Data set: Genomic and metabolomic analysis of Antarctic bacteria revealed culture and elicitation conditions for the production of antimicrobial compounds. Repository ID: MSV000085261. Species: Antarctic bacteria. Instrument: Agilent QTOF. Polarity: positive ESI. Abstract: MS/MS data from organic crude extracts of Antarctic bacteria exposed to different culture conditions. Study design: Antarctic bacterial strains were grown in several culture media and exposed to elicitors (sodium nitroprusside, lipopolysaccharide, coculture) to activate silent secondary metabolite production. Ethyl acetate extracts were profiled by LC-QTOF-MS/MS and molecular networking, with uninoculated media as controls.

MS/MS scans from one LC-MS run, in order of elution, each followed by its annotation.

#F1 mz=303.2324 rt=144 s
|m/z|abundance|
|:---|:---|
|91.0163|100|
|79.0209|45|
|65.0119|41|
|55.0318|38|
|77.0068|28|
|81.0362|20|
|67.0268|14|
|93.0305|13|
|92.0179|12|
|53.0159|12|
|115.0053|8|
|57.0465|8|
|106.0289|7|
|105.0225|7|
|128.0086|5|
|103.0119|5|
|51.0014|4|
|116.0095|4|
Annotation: No confident match or formula.

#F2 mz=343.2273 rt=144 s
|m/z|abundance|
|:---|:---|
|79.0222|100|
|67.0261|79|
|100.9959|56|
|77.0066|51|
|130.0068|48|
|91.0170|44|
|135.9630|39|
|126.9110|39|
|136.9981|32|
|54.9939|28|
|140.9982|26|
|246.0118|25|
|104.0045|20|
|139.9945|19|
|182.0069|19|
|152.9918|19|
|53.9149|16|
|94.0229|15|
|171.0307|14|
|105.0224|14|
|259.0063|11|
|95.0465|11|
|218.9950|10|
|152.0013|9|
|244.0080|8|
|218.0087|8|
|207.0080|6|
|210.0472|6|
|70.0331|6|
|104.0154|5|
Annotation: No confident match or formula.

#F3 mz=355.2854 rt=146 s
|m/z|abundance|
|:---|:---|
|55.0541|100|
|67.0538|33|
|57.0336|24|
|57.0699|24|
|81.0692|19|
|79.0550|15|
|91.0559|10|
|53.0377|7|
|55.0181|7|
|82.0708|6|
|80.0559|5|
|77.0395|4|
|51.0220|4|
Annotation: Composition C21H39O4+; not identified further. Confidence 1.00.
Peaks: m/z 51.0220 C4H3+ | m/z 53.0377 C4H5+ | m/z 55.0181 C3H3O+ | m/z 55.0541 C4H7+ | m/z 57.0336 C3H5O+ | m/z 57.0699 C4H9+ | m/z 67.0538 C5H7+ | m/z 77.0395 C6H5+ | m/z 79.0550 C6H7+ | m/z 81.0692 C6H9+
